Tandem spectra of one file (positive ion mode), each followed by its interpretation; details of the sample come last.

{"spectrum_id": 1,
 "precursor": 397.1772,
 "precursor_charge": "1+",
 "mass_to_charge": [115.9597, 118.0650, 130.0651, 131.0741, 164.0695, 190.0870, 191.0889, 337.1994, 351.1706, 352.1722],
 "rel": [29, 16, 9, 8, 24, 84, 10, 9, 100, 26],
 "label": ["", "C8H8N+", "C9H8N+", "", "C9H10NO2+", "C11H12NO2+", "", "", "C21H23N2O3+", ""]}
ID: Benazeprilat, O=C(O)CN1C(=O)C(NC(CCc2ccccc2)C(=O)O)CCc2ccccc21 or a close isomer (C22H24N2O5, [M+H]+). Class: Carboxylic acids and derivatives. Estimated probability 0.94. Elutes at 137 s.
Possible structures for C22H24N2O5 [M+H]+ (probability): Benazeprilat, O=C(O)CN1C(=O)C(NC(CCc2ccccc2)C(=O)O)CCc2ccccc21 0.41; CC1(NC(CCc2ccccc2)C(=O)O)Cc2ccccc2N(CC(=O)O)C1=O 0.06; something else 0.53

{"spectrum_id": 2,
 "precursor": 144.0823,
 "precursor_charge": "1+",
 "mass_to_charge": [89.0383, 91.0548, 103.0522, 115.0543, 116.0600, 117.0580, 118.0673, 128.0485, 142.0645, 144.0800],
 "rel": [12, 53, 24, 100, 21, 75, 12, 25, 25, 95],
 "label": ["C7H5+", "C7H7+", "", "C9H7+", "", "C8H7N+•", "", "C9H6N+", "", "C10H10N+ precursor"]}
ID: The ion is C10H10N+. Estimated probability 1.00. Elutes at 50 s.

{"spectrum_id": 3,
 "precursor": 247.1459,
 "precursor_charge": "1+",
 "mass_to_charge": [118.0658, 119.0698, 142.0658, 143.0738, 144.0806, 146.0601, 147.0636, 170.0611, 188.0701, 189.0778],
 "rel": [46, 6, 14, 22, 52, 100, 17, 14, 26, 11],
 "label": ["C8H8N+", "", "C10H8N+", "C10H9N+•", "C10H10N+", "C9H8NO+", "", "C11H8NO+", "C11H10NO2+", "C11H11NO2+•"]}
ID: The ion is C14H19N2O2+. Class: Carboxylic acids and derivatives. Estimated probability 1.00. Elutes at 50 s.

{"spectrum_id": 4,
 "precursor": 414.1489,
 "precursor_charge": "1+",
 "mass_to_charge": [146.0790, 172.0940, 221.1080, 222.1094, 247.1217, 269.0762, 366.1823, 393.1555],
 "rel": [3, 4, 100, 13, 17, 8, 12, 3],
 "label": ["", "", "C15H13N2+", "", "C17H15N2+", "C15H13N2OS+", "C21H24N3O3+", ""]}
ID: Ion C21H24N3O4S+, likely [M+H]+ of C21H23N3O4S; structure open. Estimated probability 0.95. Elutes at 134 s.
Possible structures for C21H23N3O4S [M+H]+ (probability): O=C(O)COCCN1CCN(C2=Nc3ccccc3S(=O)c3ccccc32)CC1 (in silico) 0.20; something else 0.80

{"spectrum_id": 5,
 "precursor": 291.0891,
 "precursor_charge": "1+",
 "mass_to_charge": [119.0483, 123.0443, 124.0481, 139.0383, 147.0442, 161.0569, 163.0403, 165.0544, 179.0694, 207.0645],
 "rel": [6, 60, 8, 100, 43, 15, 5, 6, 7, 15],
 "label": ["C8H7O+", "C7H7O2+", "", "C7H7O3+", "C9H7O2+", "", "", "C9H9O3+", "C10H11O3+", "C11H11O4+"]}
ID: Putatively epicatechin (C15H14O6, [M+H]+): Oc1cc(O)c2c(c1)OC(c1ccc(O)c(O)c1)C(O)C2 The isomer 3`,4,4`,5,7-Pentahydroxyflavan (Oc1cc(O)c2c(c1)OC(c1ccc(O)c(O)c1)CC2O) fits about as well. Elutes at 60 s.

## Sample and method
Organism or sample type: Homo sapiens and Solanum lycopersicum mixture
Mass spectrometer: maXis
Preparation in this study: Extraction in 70/30 MeOH/water, Oasis HLB SPE, resuspension with amitriptyline internal standard. UHPLC on Kinetex C18 or C18 polar columns, Maxis II qTOF, positive mode, triplicate injections.
Serum percent: 50
Extract: 70/30 methanol/water, SPE Oasis HLB
Material: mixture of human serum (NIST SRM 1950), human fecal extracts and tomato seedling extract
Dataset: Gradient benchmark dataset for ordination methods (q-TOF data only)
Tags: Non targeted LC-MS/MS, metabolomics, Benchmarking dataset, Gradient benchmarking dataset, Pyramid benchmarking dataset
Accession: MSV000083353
